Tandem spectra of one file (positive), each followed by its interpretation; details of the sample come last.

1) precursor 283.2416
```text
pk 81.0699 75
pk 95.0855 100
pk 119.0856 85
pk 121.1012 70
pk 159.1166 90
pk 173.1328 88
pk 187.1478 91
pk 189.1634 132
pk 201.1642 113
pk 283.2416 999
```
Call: Ion formula C21H31+; adduct and structure open. (p = 0.95). Eluted at 395 s.
Candidates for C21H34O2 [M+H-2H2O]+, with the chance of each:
- 0.16 C=CC1CCC2C3C(O)CC4CC(O)CCC4(C)C3CCC12C
- 0.09 C=CC1CCC2C3CCC4CC(O)CCC4(C)C3CC(O)C12C
- 0.75 other
Assigned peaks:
- 81.0699 C6H9+
- 95.0855 C7H11+
- 119.0856 C9H11+
- 121.1012 C9H13+
- 159.1166 C12H15+
- 173.1328 C13H17+
- 187.1478 C14H19+ (loss of C7H12)
- 189.1634 C14H21+ (loss of C7H10)
- 201.1642 C15H21+ (loss of C6H10)
- 283.2416 precursor

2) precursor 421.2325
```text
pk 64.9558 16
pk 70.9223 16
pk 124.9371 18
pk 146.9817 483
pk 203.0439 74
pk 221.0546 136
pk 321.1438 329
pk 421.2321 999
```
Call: Ion C18H39NaO7P+, likely [M+Na]+ of C18H39O7P; structure open. Class: Organic phosphoric acids and derivatives. (p = 1.00). Eluted at 392 s.
Candidates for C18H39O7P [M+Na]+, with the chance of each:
- 0.17 Tri(butoxyethyl)phosphate, CCCCOCCOP(=O)(OCCOCCCC)OCCOCCCC
- 0.83 other
Assigned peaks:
- 146.9817 C2H5NaO4P+
- 203.0439 C6H13NaO4P+
- 221.0546 C6H15NaO5P+
- 321.1438 C12H27NaO6P+
- 421.2321 precursor

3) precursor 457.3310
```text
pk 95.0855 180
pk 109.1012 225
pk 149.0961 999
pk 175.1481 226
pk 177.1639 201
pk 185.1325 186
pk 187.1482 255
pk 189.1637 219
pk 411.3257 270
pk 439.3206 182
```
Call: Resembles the [M+H]+ spectrum of Betulonic acid (C=C(C)C1CCC2(C(=O)O)CCC3(C)C(CCC4C5(C)CCC(=O)C(C)(C)C5CCC43C)C12, m/z 455.3520); the precursor differs by +O -CH2. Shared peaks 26, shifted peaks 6. That gives C29H44O4 ([M+H]+). Treat the relationship as a lead only. Eluted at 367 s.
Assigned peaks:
- 95.0855 C7H11+
- 109.1012 C8H13+
- 149.0961 C10H13O+
- 175.1481 C13H19+
- 177.1639 C13H21+
- 185.1325 C14H17+
- 187.1482 C14H19+
- 189.1637 C14H21+
- 411.3257 C28H43O2+ (loss of CH2O2)
- 439.3206 C29H43O3+ (loss of H2O)

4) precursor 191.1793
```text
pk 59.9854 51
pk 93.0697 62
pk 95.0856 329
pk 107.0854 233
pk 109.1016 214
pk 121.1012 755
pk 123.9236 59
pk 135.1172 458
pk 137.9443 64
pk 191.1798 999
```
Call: Ion formula C14H23+; adduct and structure open. (p = 1.00). Eluted at 373 s.
Assigned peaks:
- 93.0697 C7H9+ (loss of C7H14)
- 95.0856 C7H11+ (loss of C7H12)
- 107.0854 C8H11+ (loss of C6H12)
- 109.1016 C8H13+ (loss of C6H10)
- 121.1012 C9H13+ (loss of C5H10)
- 135.1172 C10H15+ (loss of C4H8)
- 191.1798 precursor

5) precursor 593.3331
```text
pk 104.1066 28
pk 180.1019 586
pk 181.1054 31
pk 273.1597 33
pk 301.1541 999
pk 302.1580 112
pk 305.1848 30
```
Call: Ion formula C33H45N4O6+; adduct and structure open. (p = 1.00). Eluted at 394 s.
Assigned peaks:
- 180.1019 C10H14NO2+
- 301.1541 C17H21N2O3+

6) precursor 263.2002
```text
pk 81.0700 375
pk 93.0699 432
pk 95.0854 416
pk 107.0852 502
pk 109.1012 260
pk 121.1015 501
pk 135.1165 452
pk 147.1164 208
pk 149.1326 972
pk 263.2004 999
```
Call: Ion formula C17H27O2+; adduct and structure open. (p = 1.00). Eluted at 395 s.
Assigned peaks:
- 81.0700 C6H9+
- 93.0699 C7H9+
- 95.0854 C7H11+
- 107.0852 C8H11+
- 109.1012 C8H13+
- 121.1015 C9H13+
- 135.1165 C10H15+
- 147.1164 C11H15+
- 149.1326 C11H17+
- 263.2004 precursor

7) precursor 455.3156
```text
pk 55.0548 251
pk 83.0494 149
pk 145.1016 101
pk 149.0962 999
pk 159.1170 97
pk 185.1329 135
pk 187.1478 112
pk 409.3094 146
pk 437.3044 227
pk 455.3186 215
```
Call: Ion formula C29H43O4+; adduct and structure open. (p = 0.98). Eluted at 387 s.
Assigned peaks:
- 55.0548 C4H7+
- 83.0494 C5H7O+
- 145.1016 C11H13+
- 149.0962 C10H13O+
- 159.1170 C12H15+
- 185.1329 C14H17+
- 187.1478 C14H19+
- 409.3094 C28H41O2+ (loss of CH2O2)
- 437.3044 C29H41O3+ (loss of H2O)
- 455.3186 precursor

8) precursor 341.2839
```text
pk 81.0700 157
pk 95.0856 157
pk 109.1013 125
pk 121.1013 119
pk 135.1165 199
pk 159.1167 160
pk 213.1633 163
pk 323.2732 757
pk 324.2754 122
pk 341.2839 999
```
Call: Ion formula C24H37O+; adduct and structure open. (p = 1.00). Eluted at 396 s.
Candidates, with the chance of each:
- 0.04 CC(CCC=O)C1CCC2C3CCC4CC(O)CCC4(C)C3=CCC12C as [M+H-H2O]+
- 0.03 CC(=O)CCCC1CCC2C3CC=C4CC(O)CCC4(C)C3CCC12C as [M+H-H2O]+
- 0.03 Lithocholic acid, CC(CCC(=O)O)C1CCC2C3CCC4CC(O)CCC4(C)C3CCC12C as [M+H-2H2O]+
- 0.90 other
Assigned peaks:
- 81.0700 C6H9+
- 95.0856 C7H11+
- 109.1013 C8H13+
- 121.1013 C9H13+
- 135.1165 C10H15+
- 159.1167 C12H15+
- 213.1633 C16H21+
- 323.2732 C24H35+ (loss of H2O)
- 341.2839 precursor

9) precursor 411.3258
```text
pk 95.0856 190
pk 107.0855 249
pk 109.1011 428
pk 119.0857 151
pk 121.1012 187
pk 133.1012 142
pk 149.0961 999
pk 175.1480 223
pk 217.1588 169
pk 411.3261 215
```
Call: Ion formula C28H43O2+; adduct and structure open. (p = 0.99). Eluted at 366 s.
Assigned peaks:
- 95.0856 C7H11+
- 107.0855 C8H11+
- 109.1011 C8H13+
- 119.0857 C9H11+
- 121.1012 C9H13+
- 133.1012 C10H13+
- 149.0961 C10H13O+
- 175.1480 C13H19+
- 217.1588 C15H21O+
- 411.3261 precursor

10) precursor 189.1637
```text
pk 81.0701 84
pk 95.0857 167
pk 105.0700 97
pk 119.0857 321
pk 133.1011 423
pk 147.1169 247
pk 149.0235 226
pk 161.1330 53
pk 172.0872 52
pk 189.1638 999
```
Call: Ion formula C14H21+; adduct and structure open. (p = 1.00). Eluted at 382 s.
Assigned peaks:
- 81.0701 C6H9+
- 95.0857 C7H11+ (loss of C7H10)
- 105.0700 C8H9+ (loss of C6H12)
- 119.0857 C9H11+ (loss of C5H10)
- 133.1011 C10H13+ (loss of C4H8)
- 147.1169 C11H15+ (loss of C3H6)
- 161.1330 C12H17+ (loss of C2H4)
- 189.1638 precursor

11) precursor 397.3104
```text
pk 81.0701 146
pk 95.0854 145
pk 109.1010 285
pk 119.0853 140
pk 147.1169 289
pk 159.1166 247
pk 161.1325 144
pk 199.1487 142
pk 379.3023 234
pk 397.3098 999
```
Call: Ion formula C27H41O2+; adduct and structure open. Class: Steroids and steroid derivatives. (p = 1.00). Eluted at 379 s.
Assigned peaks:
- 81.0701 C6H9+
- 95.0854 C7H11+
- 109.1010 C8H13+
- 119.0853 C9H11+
- 147.1169 C11H15+
- 159.1166 C12H15+
- 161.1325 C12H17+
- 199.1487 C15H19+
- 397.3098 precursor

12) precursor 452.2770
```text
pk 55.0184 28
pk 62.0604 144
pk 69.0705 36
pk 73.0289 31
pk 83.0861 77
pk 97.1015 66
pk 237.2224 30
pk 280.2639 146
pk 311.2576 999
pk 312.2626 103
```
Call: Fragments are those of a lysophosphatidylethanolamine. Mass fits LPE 16:1, C21H42NO7P, as [M+H]+. The chain is known only by its carbons and double bonds. Eluted at 365 s.
Assigned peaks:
- 62.0604 C2H8NO+
- 83.0861 C6H11+
- 97.1015 C7H13+
- 280.2639 C18H34NO+
- 311.2576 C19H35O3+

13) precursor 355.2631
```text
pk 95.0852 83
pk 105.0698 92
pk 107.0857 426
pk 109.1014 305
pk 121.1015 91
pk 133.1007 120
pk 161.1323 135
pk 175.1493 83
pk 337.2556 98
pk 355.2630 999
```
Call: Ion formula C24H35O2+; adduct and structure open. (p = 1.00). Eluted at 367 s.
Assigned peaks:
- 95.0852 C7H11+
- 105.0698 C8H9+
- 107.0857 C8H11+
- 109.1014 C8H13+
- 121.1015 C9H13+
- 133.1007 C10H13+
- 161.1323 C12H17+
- 355.2630 precursor

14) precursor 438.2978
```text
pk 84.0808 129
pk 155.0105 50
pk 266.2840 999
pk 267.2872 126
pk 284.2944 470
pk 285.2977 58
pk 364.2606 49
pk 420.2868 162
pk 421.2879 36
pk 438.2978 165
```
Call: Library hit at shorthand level: LPE O-16:1 | C21H44NO6P | [M+H]+. Eluted at 383 s.
Assigned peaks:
- 84.0808 C5H10N+
- 155.0105 C3H8O5P+
- 266.2840 C18H36N+
- 284.2944 C18H38NO+
- 364.2606 C18H39NO4P+ (loss of C3H6O2)
- 420.2868 C21H43NO5P+ (loss of H2O)
- 438.2978 precursor

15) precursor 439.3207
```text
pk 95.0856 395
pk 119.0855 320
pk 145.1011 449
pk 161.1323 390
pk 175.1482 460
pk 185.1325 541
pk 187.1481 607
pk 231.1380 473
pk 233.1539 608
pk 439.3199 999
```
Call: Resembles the [M+H-H2O]+ spectrum of 3-Hydroxy-11-ursen-28,13-olide (CC1CCC23CCC4(C)C5(C)CCC6C(C)(C)C(O)CCC6(C)C5C=CC4(OC2=O)C3C1C, m/z 437.3414); the precursor differs by +O -CH2. (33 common, 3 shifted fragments) Ion formula C29H43O3+. The scaffold is a hypothesis. Eluted at 366 s.
Assigned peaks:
- 95.0856 C7H11+
- 119.0855 C9H11+
- 145.1011 C11H13+
- 161.1323 C12H17+
- 175.1482 C13H19+
- 185.1325 C14H17+
- 187.1481 C14H19+
- 231.1380 C15H19O2+
- 439.3199 precursor

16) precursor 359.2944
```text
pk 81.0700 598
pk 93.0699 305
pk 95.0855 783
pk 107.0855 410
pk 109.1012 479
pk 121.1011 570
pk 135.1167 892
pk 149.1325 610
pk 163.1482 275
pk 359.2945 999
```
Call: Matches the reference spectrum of Lithocholic acid. Formula C24H40O3, ion [M+H-H2O]+, structure CC(CCC(=O)O)C1CCC2C3CCC4CC(O)CCC4(C)C3CCC12C. Eluted at 396 s.
Assigned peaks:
- 81.0700 C6H9+
- 93.0699 C7H9+
- 95.0855 C7H11+
- 107.0855 C8H11+
- 109.1012 C8H13+
- 121.1011 C9H13+
- 135.1167 C10H15+
- 149.1325 C11H17+
- 163.1482 C12H19+
- 359.2945 precursor

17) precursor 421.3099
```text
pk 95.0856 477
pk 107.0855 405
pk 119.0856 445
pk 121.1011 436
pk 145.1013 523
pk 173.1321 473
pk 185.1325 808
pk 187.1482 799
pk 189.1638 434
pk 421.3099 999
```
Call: Ion formula C29H41O2+; adduct and structure open. (p = 0.99). Eluted at 367 s.
Assigned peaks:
- 95.0856 C7H11+
- 107.0855 C8H11+
- 119.0856 C9H11+
- 121.1011 C9H13+
- 145.1013 C11H13+
- 173.1321 C13H17+
- 185.1325 C14H17+
- 187.1482 C14H19+
- 189.1638 C14H21+
- 421.3099 precursor

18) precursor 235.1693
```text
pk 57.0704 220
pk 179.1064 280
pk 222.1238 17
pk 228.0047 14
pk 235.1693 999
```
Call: Ion C15H23O2+, likely [M+H]+ of C15H22O2; structure open. (p = 0.92). Eluted at 377 s.
Candidates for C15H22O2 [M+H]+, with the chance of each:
- 0.38 3,5-Ditert-butyl-4-hydroxybenzaldehyde, CC(C)(C)c1cc(C=O)cc(C(C)(C)C)c1O
- 0.08 3,5-Di-tert-butylsalicylaldehyde, CC(C)(C)c1cc(C=O)c(O)c(C(C)(C)C)c1
- 0.07 1-(4-butoxyphenyl)pentan-1-one, CCCCOc1ccc(C(=O)CCCC)cc1
- 0.47 other
Assigned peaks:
- 57.0704 C4H9+
- 179.1064 C11H15O2+ (loss of C4H8)
- 235.1693 precursor

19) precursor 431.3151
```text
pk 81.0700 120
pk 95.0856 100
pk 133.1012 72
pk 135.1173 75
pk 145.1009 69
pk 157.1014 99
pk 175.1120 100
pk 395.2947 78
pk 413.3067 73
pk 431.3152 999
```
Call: Ion formula C27H43O4+; adduct and structure open. (p = 1.00). Eluted at 369 s.
Assigned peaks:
- 81.0700 C6H9+
- 95.0856 C7H11+
- 133.1012 C10H13+
- 135.1173 C10H15+
- 145.1009 C11H13+
- 157.1014 C12H13+
- 175.1120 C12H15O+
- 395.2947 C27H39O2+ (loss of 2 H2O)
- 413.3067 C27H41O3+ (loss of H2O)
- 431.3152 precursor

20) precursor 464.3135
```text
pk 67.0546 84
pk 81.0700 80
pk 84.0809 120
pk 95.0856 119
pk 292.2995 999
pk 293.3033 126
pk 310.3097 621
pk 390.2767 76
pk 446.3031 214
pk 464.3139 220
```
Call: Ion C23H47NO6P+, likely [M+H]+ of C23H46NO6P; structure open. (p = 0.98). Eluted at 392 s.
Candidates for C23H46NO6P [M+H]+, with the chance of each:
- 0.13 CCCCCC=CCC=CCCCCCCCCNCCOP(=O)(O)OCC(O)CO (in silico)
- 0.87 other
Assigned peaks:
- 67.0546 C5H7+
- 81.0700 C6H9+
- 84.0809 C5H10N+
- 95.0856 C7H11+
- 292.2995 C20H38N+
- 310.3097 C20H40NO+
- 390.2767 C20H41NO4P+ (loss of C3H6O2)
- 446.3031 C23H45NO5P+ (loss of H2O)
- 464.3139 precursor

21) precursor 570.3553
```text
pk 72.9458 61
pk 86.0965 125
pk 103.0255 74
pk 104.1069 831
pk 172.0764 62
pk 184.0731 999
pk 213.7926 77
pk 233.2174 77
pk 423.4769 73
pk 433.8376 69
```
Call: Fragments are those of a lysophosphatidylcholine. Mass fits LPC 22:5, C30H52NO7P, as [M+H]+. Eluted at 372 s.
Assigned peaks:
- 86.0965 C5H12N+
- 104.1069 C5H14NO+
- 172.0764 C11H10NO+
- 184.0731 C5H15NO4P+

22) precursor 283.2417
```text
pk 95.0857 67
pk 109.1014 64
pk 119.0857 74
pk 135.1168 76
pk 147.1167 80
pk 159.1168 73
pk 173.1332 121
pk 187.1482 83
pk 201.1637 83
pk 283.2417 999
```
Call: Ion formula C21H31+; adduct and structure open. (p = 0.95). Eluted at 369 s.
Candidates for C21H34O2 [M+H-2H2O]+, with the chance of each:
- 0.16 C=CC1CCC2C3C(O)CC4CC(O)CCC4(C)C3CCC12C
- 0.09 C=CC1CCC2C3CCC4CC(O)CCC4(C)C3CC(O)C12C
- 0.75 other
Assigned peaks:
- 95.0857 C7H11+
- 109.1014 C8H13+
- 119.0857 C9H11+
- 135.1168 C10H15+
- 147.1167 C11H15+
- 159.1168 C12H15+
- 173.1332 C13H17+
- 187.1482 C14H19+ (loss of C7H12)
- 201.1637 C15H21+ (loss of C6H10)
- 283.2417 precursor

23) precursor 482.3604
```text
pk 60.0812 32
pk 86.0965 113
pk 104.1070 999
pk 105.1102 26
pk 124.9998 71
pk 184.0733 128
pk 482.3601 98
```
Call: LPC O-16:0, C24H52NO6P, [M+H]+ (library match). Eluted at 385 s.
Assigned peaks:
- 60.0812 C3H10N+
- 86.0965 C5H12N+
- 104.1070 C5H14NO+
- 124.9998 C2H6O4P+
- 184.0733 C5H15NO4P+
- 482.3601 precursor

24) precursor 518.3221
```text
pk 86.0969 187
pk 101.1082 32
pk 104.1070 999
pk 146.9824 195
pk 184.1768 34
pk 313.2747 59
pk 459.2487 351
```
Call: LPC 16:0, C24H50NO7P, [M+Na]+ (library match). Eluted at 375 s.
Assigned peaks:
- 86.0969 C5H12N+
- 104.1070 C5H14NO+
- 146.9824 C2H5NaO4P+
- 313.2747 C19H37O3+
- 459.2487 C21H41NaO7P+ (loss of C3H9N)

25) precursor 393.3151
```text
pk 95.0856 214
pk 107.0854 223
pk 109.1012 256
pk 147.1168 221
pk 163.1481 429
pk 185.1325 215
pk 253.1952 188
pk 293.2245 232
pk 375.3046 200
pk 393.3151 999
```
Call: Ion formula C28H41O+; adduct and structure open. (p = 0.90). Eluted at 366 s.
Assigned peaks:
- 95.0856 C7H11+
- 107.0854 C8H11+
- 109.1012 C8H13+
- 147.1168 C11H15+
- 163.1481 C12H19+
- 185.1325 C14H17+
- 253.1952 C19H25+
- 375.3046 C28H39+ (loss of H2O)
- 393.3151 precursor

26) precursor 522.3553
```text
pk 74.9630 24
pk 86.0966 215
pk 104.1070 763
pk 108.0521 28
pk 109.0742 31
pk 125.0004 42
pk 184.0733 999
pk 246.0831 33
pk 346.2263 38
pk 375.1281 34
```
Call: Lipid: LPC 18:1 (C26H52NO7P, [M+H]+). The chain is known only by its carbons and double bonds. Eluted at 384 s.
Assigned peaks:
- 86.0966 C5H12N+
- 104.1070 C5H14NO+
- 125.0004 C2H6O4P+
- 184.0733 C5H15NO4P+

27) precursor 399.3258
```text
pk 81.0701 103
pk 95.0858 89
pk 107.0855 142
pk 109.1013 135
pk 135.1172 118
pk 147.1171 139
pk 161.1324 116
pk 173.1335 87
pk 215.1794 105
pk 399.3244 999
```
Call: Ion formula C27H43O2+; adduct and structure open. (p = 0.99). Eluted at 376 s.
Candidates, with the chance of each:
- 0.05 Calcitriol, C=C1C(=CC=C2CCCC3(C)C2CCC3C(C)CCCC(C)(C)O)CC(O)CC1O as [M+H-H2O]+
- 0.04 24-keto-25dehydrocholesterol, C=C(C)C(=O)CCC(C)C1CCC2C3CC=C4CC(O)CCC4(C)C3CCC12C as [M+H]+
- 0.03 C=C(C)C1CCC2(C)C3=C(CCC12C)C1(C)CCC(OC(C)=O)C(C)(C)C1CC3 as [M+H]+
- 0.88 other
Assigned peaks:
- 81.0701 C6H9+
- 95.0858 C7H11+
- 107.0855 C8H11+
- 109.1013 C8H13+
- 135.1172 C10H15+
- 147.1171 C11H15+
- 161.1324 C12H17+
- 173.1335 C13H17+
- 215.1794 C16H23+
- 399.3244 precursor

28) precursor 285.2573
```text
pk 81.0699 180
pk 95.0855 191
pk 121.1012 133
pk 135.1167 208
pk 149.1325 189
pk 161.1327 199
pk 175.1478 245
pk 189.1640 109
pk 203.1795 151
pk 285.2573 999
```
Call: Ion formula C21H33+; adduct and structure open. (p = 1.00). Eluted at 379 s.
Candidates, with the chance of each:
- 0.30 pregnanediol, CC(O)C1CCC2C3CCC4CC(O)CCC4(C)C3CCC12C as [M+H-2H2O]+
- 0.06 C=C1CCC(=CC=C2CCCC3(C)C(C)CCC23)CC1C as [M+H]+
- 0.03 bolasterone m, CC1CC2CC(O)CCC2(C)C2CCC3(C)C(CCC3(C)O)C12 as [M+H-2H2O]+
- 0.61 other
Assigned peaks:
- 81.0699 C6H9+
- 95.0855 C7H11+
- 121.1012 C9H13+
- 135.1167 C10H15+
- 149.1325 C11H17+
- 161.1327 C12H17+
- 175.1478 C13H19+
- 189.1640 C14H21+ (loss of C7H12)
- 203.1795 C15H23+ (loss of C6H10)
- 285.2573 precursor

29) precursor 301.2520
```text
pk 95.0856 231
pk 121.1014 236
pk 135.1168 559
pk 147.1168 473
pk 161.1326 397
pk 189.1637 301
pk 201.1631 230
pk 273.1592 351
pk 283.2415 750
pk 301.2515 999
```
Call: Ion formula C21H33O+; adduct and structure open. (p = 1.00). Eluted at 395 s.
Assigned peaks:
- 95.0856 C7H11+
- 121.1014 C9H13+
- 135.1168 C10H15+
- 147.1168 C11H15+
- 161.1326 C12H17+
- 189.1637 C14H21+
- 201.1631 C15H21+
- 283.2415 C21H31+ (loss of H2O)
- 301.2515 precursor

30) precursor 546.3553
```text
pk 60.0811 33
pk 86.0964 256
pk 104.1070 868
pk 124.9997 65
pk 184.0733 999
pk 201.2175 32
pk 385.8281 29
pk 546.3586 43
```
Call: Fragments are those of a lysophosphatidylcholine. Mass fits LPC 20:3, C28H52NO7P, as [M+H]+. Eluted at 376 s.
Assigned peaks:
- 86.0964 C5H12N+
- 104.1070 C5H14NO+
- 124.9997 C2H6O4P+
- 184.0733 C5H15NO4P+
- 546.3586 precursor

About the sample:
Source: Rattus
MS platform: Q Exactive
Preparation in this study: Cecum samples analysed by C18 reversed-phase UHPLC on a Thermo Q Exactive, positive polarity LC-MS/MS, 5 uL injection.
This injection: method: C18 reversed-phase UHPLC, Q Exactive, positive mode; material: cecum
Dataset: SEED - Rat Cecum
Accession: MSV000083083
